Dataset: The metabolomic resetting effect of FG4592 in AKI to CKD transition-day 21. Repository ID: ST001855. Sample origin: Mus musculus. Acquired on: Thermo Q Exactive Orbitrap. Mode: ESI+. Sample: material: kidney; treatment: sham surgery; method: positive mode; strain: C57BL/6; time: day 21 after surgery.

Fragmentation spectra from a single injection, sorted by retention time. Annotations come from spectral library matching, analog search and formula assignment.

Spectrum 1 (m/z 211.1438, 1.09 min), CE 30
peaks = [(211.144, 1000, "C11H19N2O2+ (precursor)"), (86.097, 438, "C5H12N+"), (70.066, 258, "C4H8N+"), (84.081, 133, "C5H10N+"), (183.149, 114, "C10H19N2O+ (loss of CO)"), (193.931, 109), (188.924, 105), (98.060, 92, "C5H8NO+"), (147.117, 78), (81.034, 74, "C5H5O+"), (113.964, 69), (131.974, 67), (109.101, 67, "C8H13+"), (195.077, 62), (69.070, 36, "C5H9+"), (95.086, 36, "C7H11+"), (95.049, 36, "C6H7O+"), (194.081, 34)]
Assignment: Composition C11H19N2O2+; not identified further. Likely class: Carboxylic acids and derivatives.
Structure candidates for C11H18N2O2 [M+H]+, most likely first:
- Cyclo(proline-leucine), CC(C)CC1NC(=O)C2CCCN2C1=O (10%)
- not listed (90%)

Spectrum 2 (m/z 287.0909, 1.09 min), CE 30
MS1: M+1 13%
peaks = [(183.029, 1000, "C8H7O5+"), (287.091, 610, "C16H15O5+ (precursor)"), (131.049, 89, "C9H7O+"), (186.015, 62), (226.893, 61), (184.032, 32), (237.163, 23), (203.107, 23), (254.888, 22)]
Assignment: Likely formula C16H14O5 ([M+H]+, ion C16H15O5+).

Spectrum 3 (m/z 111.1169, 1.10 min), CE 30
peaks = [(69.070, 1000, "C5H9+ (loss of C3H6)"), (55.055, 358, "C4H7+ (loss of C4H8)"), (97.010, 195), (68.050, 188), (87.004, 162), (88.005, 124), (83.061, 120), (83.050, 111), (84.045, 75), (94.029, 73), (82.066, 71), (98.008, 69), (84.081, 67), (70.066, 62), (82.053, 56), (67.055, 49, "C5H7+ (loss of C3H8)"), (96.010, 48), (56.050, 45)]
Assignment: Composition C8H15+; not identified further.

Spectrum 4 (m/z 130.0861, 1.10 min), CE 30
peaks = [(84.045, 1000, "C4H6NO+ (loss of C2H6O)"), (84.081, 54, "C5H10N+ (loss of CH2O2)"), (130.086, 44, "C6H12NO2+ (precursor)"), (85.048, 28), (87.004, 22), (69.071, 21)]
Assignment: Composition C6H12NO2+; not identified further.

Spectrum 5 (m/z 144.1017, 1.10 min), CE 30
peaks = [(99.044, 1000, "C5H7O2+ (loss of C2H7N)"), (98.060, 463, "C5H8NO+ (loss of C2H6O)"), (127.039, 254), (71.050, 235, "C4H7O+ (loss of C3H7NO)"), (144.102, 190, "C7H14NO2+ (precursor)"), (84.960, 128), (98.097, 81, "C6H12N+ (loss of CH2O2)"), (81.034, 71, "C5H5O+ (loss of C2H9NO)"), (85.029, 60, "C4H5O2+ (loss of C3H9N)"), (70.066, 56, "C4H8N+ (loss of C3H6O2)"), (84.045, 52, "C4H6NO+ (loss of C3H8O)"), (126.055, 33), (53.039, 31), (102.055, 30), (57.034, 28), (121.966, 25), (55.019, 24), (125.023, 24)]
Assignment: Composition C7H14NO2+; not identified further.

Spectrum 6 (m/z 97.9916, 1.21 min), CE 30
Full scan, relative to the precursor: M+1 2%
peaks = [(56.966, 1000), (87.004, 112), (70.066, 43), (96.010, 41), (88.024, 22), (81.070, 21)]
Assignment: Unknown.

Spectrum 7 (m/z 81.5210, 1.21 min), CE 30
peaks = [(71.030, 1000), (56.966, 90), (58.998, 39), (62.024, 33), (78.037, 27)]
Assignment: Unknown.

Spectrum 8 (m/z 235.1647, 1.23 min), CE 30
peaks = [(176.092, 1000, "C7H14NO4+ (loss of C3H9N)"), (235.165, 568, "C10H23N2O4+ (precursor)"), (158.081, 433, "C7H12NO3+ (loss of C3H11NO)"), (132.102, 350, "C6H14NO2+"), (84.960, 170), (216.950, 123), (60.081, 123, "C3H10N+"), (102.091, 71, "C5H12NO+"), (84.081, 59, "C5H10N+"), (206.966, 51), (177.095, 43), (102.970, 39), (128.071, 26), (98.060, 26), (217.952, 25), (159.085, 24), (120.981, 20)]
Assignment: Composition C10H23N2O4+; not identified further.

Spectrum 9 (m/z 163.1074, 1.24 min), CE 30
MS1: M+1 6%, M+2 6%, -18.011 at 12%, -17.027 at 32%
peaks = [(128.071, 1000, "C6H10NO2+ (loss of H2O + NH3)"), (82.066, 414, "C5H8N+ (loss of CH7NO3)"), (100.076, 288, "C5H10NO+ (loss of CH5NO2)"), (145.097, 152, "C6H13N2O2+ (loss of H2O)"), (163.108, 142, "C6H15N2O3+ (precursor)"), (146.081, 134, "C6H12NO3+ (loss of NH3)"), (74.024, 79, "C2H4NO2+ (loss of C4H11NO)"), (84.081, 68, "C5H10N+ (loss of CH5NO3)"), (100.025, 57), (118.035, 51), (129.074, 47), (99.092, 37, "C5H11N2+ (loss of CH2O2 + H2O)"), (127.087, 34, "C6H11N2O+ (loss of 2 H2O)"), (55.055, 32, "C4H7+"), (56.050, 32, "C3H6N+"), (84.960, 31)]
Assignment: Neutral formula C6H14N2O3 ([M+H]+); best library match 5-hydroxylysine, SMILES NCC(O)CCC(N)C(=O)O. Compound class: Organic acids and derivatives > Carboxylic acids and derivatives.

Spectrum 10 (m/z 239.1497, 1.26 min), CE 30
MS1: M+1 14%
peaks = [(180.077, 1000, "C8H10N3O2+ (loss of C3H9N)"), (239.150, 676, "C11H19N4O2+ (precursor)"), (60.081, 407, "C3H10N+"), (134.071, 199, "C7H8N3+"), (136.087, 70, "C7H10N3+"), (181.080, 56), (152.082, 54, "C7H10N3O+ (loss of C4H9NO)"), (107.060, 45, "C6H7N2+")]
Assignment: Composition C11H19N4O2+; not identified further. Likely class: Carboxylic acids and derivatives.

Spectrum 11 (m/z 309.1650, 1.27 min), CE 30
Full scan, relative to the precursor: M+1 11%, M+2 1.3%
peaks = [(225.123, 1000, "C11H17N2O3+ (loss of CH8O4)"), (128.071, 977, "C6H10NO2+"), (84.081, 533, "C5H10N+"), (130.086, 475, "C6H12NO2+ (*CCCCC(N)C(=O)O)"), (273.144, 459, "C12H21N2O5+ (loss of 2 H2O)"), (291.155, 166, "C12H23N2O6+ (loss of H2O)"), (110.060, 159, "C6H8NO+"), (309.165, 117, "C12H25N2O7+ (precursor)"), (147.113, 113, "C6H15N2O2+ (*NCCCCC(N)C(=O)O)"), (255.133, 102, "C12H19N2O4+ (loss of 3 H2O)"), (81.034, 87, "C5H5O+"), (226.126, 72), (210.112, 66), (82.065, 51, "C5H8N+"), (96.045, 51, "C5H6NO+"), (129.074, 42), (111.044, 37, "C6H7O2+"), (164.107, 37, "C10H14NO+")]
Assignment: [M+H]+, C12H24N2O7, NC(CCCCNCC(=O)C(O)C(O)C(O)CO)C(=O)O, fructosyl-lysine [level 2]. (Organic acids and derivatives / Carboxylic acids and derivatives)

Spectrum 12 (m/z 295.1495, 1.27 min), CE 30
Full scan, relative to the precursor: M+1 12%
peaks = [(116.071, 1000, "C5H10NO2+"), (259.129, 809, "C11H19N2O5+ (loss of 2 H2O)"), (70.066, 368, "C4H8N+"), (277.139, 239, "C11H21N2O6+ (loss of H2O)"), (295.150, 231, "C11H23N2O7+ (precursor)"), (128.071, 214, "C6H10NO2+"), (211.107, 205, "C10H15N2O3+ (loss of CH8O4)"), (114.055, 185, "C5H8NO2+"), (242.102, 148), (144.065, 142, "C6H10NO3+"), (260.112, 119, "C11H18NO6+ (loss of H2O + NH3)"), (241.118, 117, "C11H17N2O4+ (loss of 3 H2O)"), (162.076, 115, "C6H12NO4+"), (146.081, 80, "C6H12NO3+"), (133.097, 76, "C5H13N2O2+"), (198.112, 75, "C10H16NO3+ (loss of CH7NO4)"), (223.107, 66, "C11H15N2O3+ (loss of H8O4)"), (115.087, 65, "C5H11N2O+")]
Assignment: Likely formula C11H22N2O7 ([M+H]+, ion C11H23N2O7+). Likely class: Carboxylic acids and derivatives.
Structure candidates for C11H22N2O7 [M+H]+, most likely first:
- NCCCC(NCC(=O)C(O)C(O)C(O)CO)C(=O)O (15%)
- NC(CCCNCC(=O)C(O)C(O)C(O)CO)C(=O)O (in silico) (12%)
- NC(CCCNCC1(O)OCC(O)C(O)C1O)C(=O)O (4%)
- not listed (69%)

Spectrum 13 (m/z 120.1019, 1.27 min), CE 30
peaks = [(120.102, 1000, "C5H14NO2+ (precursor)"), (60.081, 573, "C3H10N+ (loss of C2H4O2)"), (58.066, 520, "C3H8N+ (loss of C2H6O2)"), (102.092, 492, "C5H12NO+ (loss of H2O)"), (107.061, 333), (84.960, 283), (74.061, 264, "C3H8NO+ (loss of C2H6O)"), (91.055, 161), (74.024, 159), (56.050, 123, "C3H6N+ (loss of C2H8O2)"), (93.070, 104), (97.008, 104), (103.054, 100), (102.055, 82), (102.971, 79), (73.089, 72), (108.069, 72), (73.085, 64)]
Assignment: Composition C5H14NO2+; not identified further.

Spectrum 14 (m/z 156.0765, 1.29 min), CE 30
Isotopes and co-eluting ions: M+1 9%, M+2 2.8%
peaks = [(110.071, 1000, "C5H8N3+ histidine immonium"), (156.077, 271, "C6H10N3O2+ (precursor)"), (95.061, 63, "C5H7N2+ (loss of CH3NO2)"), (111.075, 33), (83.061, 22)]
Assignment: C6H9N3O2, seen as [M+H]+; assigned to histidine, NC(Cc1c[nH]cn1)C(=O)O. Likely class: Carboxylic acids and derivatives.
Structure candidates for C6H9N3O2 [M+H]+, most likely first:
- histidine, NC(Cc1c[nH]cn1)C(=O)O (91%)
- not listed (9%)

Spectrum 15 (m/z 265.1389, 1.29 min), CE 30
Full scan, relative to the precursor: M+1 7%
peaks = [(116.071, 1000, "C5H10NO2+"), (70.066, 388, "C4H8N+"), (229.118, 357, "C10H17N2O4+ (loss of 2 H2O)"), (114.055, 320, "C5H8NO2+"), (265.139, 200, "C10H21N2O6+ (precursor)"), (98.060, 168, "C5H8NO+"), (212.091, 101, "C10H14NO4+ (loss of 2 H2O + NH3)"), (211.108, 95, "C10H15N2O3+ (loss of 3 H2O)"), (132.065, 91, "C5H10NO3+"), (230.102, 87, "C10H16NO5+ (loss of H2O + NH3)"), (247.129, 80, "C10H19N2O5+ (loss of H2O)"), (193.097, 68, "C10H13N2O2+ (loss of H8O4)"), (72.081, 47, "C4H10N+"), (81.034, 44, "C5H5O+"), (168.101, 39), (60.081, 39), (146.027, 36), (115.087, 33)]
Assignment: Likely formula C10H20N2O6 ([M+H]+, ion C10H21N2O6+). Likely class: Carboxylic acids and derivatives.

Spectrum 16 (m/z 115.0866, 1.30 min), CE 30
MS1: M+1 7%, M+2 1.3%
peaks = [(70.066, 1000, "C4H8N+ (loss of CH3NO)"), (115.087, 84, "C5H11N2O+ (precursor)")]
Assignment: Composition C5H11N2O+; not identified further. Likely class: Carboxylic acids and derivatives.
Structure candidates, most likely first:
- 3-aminopiperidin-2-one, NC1CCCNC1=O as [M+H]+ (34%)
- Ornithine, NCCCC(N)C(=O)O as [M+H-H2O]+ (28%)
- prolinamide, NC(=O)C1CCCN1 as [M+H]+ (7%)
- not listed (31%)

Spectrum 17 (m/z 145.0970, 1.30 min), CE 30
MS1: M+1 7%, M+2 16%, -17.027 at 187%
peaks = [(99.044, 1000, "C5H7O2+ (loss of CH6N2)"), (128.071, 715, "C6H10NO2+ (loss of NH3)"), (82.066, 347, "C5H8N+ (loss of CH5NO2)"), (127.039, 277), (71.050, 262, "C4H7O+ (loss of C2H6N2O)"), (98.060, 183, "C5H8NO+ (loss of CH5NO)"), (100.076, 158, "C5H10NO+ (loss of CH3NO)"), (128.019, 121), (145.097, 114, "C6H13N2O2+ (precursor)"), (81.034, 88, "C5H5O+ (loss of CH8N2O)"), (85.029, 72, "C4H5O2+ (loss of C2H8N2)"), (118.065, 64), (55.055, 57, "C4H7+ (loss of C2H6N2O2)"), (98.097, 42), (100.048, 40), (57.034, 40, "C3H5O+ (loss of C3H8N2O)"), (56.050, 40), (84.081, 33)]
Assignment: Composition C6H13N2O2+; not identified further.

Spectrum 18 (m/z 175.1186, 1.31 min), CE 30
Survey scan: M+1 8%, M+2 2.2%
peaks = [(175.119, 1000, "C6H15N4O2+ (precursor)"), (116.071, 554, "C5H10NO2+ (*CCCC(N)C(=O)O)"), (60.056, 512), (70.066, 438, "C4H8N+"), (158.092, 197, "C6H12N3O2+ (loss of NH3)"), (130.097, 180, "C5H12N3O+ (loss of CH3NO)"), (112.087, 55, "C5H10N3+ (loss of CH5NO2)"), (157.108, 40, "C6H13N4O+ (loss of H2O)"), (72.081, 38, "C4H10N+"), (117.074, 18), (114.103, 14, "C5H12N3+ (loss of CH3NO2)"), (71.069, 12), (115.086, 12, "C5H11N2O+ (loss of CH4N2O)"), (84.081, 12)]
Assignment: Arginine, C6H14N4O2, [M+H]+, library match (level 2). SMILES N=C(N)NCCCC(N)C(=O)O. (Organic acids and derivatives / Carboxylic acids and derivatives)

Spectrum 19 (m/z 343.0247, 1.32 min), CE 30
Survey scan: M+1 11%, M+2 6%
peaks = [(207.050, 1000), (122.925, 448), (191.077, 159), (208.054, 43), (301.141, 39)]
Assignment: No annotation.

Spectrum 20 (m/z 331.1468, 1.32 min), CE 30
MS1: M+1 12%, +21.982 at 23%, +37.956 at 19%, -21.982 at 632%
peaks = [(211.105, 1000, "C8H16N2NaO3+"), (331.147, 385, "C12H24N2NaO7+ (precursor)"), (169.095, 213, "C6H14N2NaO2+"), (177.061, 191), (143.031, 189, "C4H8NaO4+"), (150.052, 104, "C6H9NNaO2+"), (195.033, 95), (295.127, 68), (212.108, 61), (57.071, 53, "C4H9+"), (173.042, 39), (95.086, 31), (71.086, 30), (85.102, 30), (181.094, 29), (152.068, 27), (193.095, 26), (194.078, 24)]
Assignment: Likely formula C12H24N2O7 ([M+Na]+, ion C12H24N2NaO7+).
Structure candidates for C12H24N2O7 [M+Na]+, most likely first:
- NC(CCCCNC(C=O)C(O)C(O)C(O)CO)C(=O)O (16%)
- NC(CCCCNC1OC(CO)C(O)C(O)C1O)C(=O)O (8%)
- NCCCCC(NC(C=O)C(O)C(O)C(O)CO)C(=O)O (in silico) (5%)
- Glucoselysine, NC(CCCCNC1C(O)OC(CO)C(O)C1O)C(=O)O (3%)
- not listed (68%)

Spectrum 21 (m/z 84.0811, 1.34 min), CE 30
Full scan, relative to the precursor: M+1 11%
peaks = [(84.081, 1000, "C5H10N+ (precursor)"), (56.050, 237, "C3H6N+ (loss of C2H4)"), (67.055, 23, "C5H7+ (loss of NH3)"), (55.055, 23, "C4H7+ (loss of CH3N)"), (57.034, 6), (69.058, 6), (53.003, 6), (57.054, 5)]
Assignment: Composition C5H10N+; not identified further.
Structure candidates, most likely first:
- Prolinol, OCC1CCCN1 as [M+H-H2O]+ (24%)
- piperidin-3-ol, OC1CCCNC1 as [M+H-H2O]+ (10%)
- Tetrahydropyridine, C1=CNCCC1 as [M+H]+ (5%)
- not listed (61%)

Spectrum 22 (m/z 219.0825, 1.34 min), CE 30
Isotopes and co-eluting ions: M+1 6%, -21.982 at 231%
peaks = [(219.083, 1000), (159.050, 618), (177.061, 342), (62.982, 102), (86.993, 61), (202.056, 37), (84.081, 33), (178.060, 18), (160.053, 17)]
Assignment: No annotation.

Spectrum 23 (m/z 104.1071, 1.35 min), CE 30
peaks = [(104.107, 1000, "C5H14NO+ (precursor)"), (58.066, 548, "C3H8N+ (loss of C2H6O)"), (60.081, 122, "C3H10N+ (loss of C2H4O)"), (87.044, 49), (86.061, 28), (59.069, 12), (69.034, 11)]
Assignment: Composition C5H14NO+; not identified further. Likely class: Organonitrogen compounds.

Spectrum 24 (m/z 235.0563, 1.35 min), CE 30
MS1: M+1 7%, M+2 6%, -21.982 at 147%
peaks = [(235.056, 1000, "C6H13KN4NaO2+ (precursor)"), (149.011, 667, "C5H6KN2O+ (loss of CH7N2NaO)"), (176.058, 137), (177.066, 122), (175.024, 110, "C5H9KN2NaO+ (loss of CH4N2O)"), (162.043, 86, "C6H9KN3+ (loss of H4NNaO2)"), (192.090, 38), (193.035, 35, "C5H11KN2NaO2+ (loss of CH2N2)"), (133.016, 34, "C5H6KN2+"), (130.086, 31), (176.092, 26), (84.081, 25)]
Assignment: Composition C6H13KN4NaO2+; not identified further. Another ion of the same compound would help confirm this.

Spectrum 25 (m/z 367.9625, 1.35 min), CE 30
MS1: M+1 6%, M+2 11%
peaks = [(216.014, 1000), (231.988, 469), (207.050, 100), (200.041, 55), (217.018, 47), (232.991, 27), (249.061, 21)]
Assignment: No annotation.

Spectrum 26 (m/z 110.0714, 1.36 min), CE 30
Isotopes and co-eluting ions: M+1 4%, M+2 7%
peaks = [(110.071, 1000, "C5H8N3+ (precursor)"), (83.061, 405, "C4H7N2+ (loss of HCN)"), (93.045, 268, "C5H5N2+ (loss of NH3)"), (69.070, 88), (56.050, 36, "C3H6N+ (loss of C2H2N2)"), (87.004, 34), (55.055, 31, "C4H7+ (loss of CHN3)"), (82.066, 26), (81.045, 24, "C4H5N2+ (loss of CH3N)"), (68.050, 23, "C4H6N+ (loss of CH2N2)"), (82.053, 21), (67.055, 17), (84.064, 11)]
Assignment: Composition C5H8N3+; not identified further.

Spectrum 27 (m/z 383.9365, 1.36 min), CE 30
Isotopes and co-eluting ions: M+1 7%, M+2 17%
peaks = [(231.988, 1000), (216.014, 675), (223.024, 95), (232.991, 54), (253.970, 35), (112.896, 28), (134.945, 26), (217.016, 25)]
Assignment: Unknown.

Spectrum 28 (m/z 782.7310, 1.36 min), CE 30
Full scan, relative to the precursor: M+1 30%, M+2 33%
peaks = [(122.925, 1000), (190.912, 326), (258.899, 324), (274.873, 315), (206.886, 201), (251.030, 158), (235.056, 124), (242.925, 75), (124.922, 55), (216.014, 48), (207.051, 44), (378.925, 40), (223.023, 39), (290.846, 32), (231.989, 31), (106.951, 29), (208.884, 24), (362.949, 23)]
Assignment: Not annotated.

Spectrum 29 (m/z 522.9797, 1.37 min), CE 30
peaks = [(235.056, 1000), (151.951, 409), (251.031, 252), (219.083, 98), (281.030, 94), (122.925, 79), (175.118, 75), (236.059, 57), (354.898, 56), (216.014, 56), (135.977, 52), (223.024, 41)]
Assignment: No annotation.
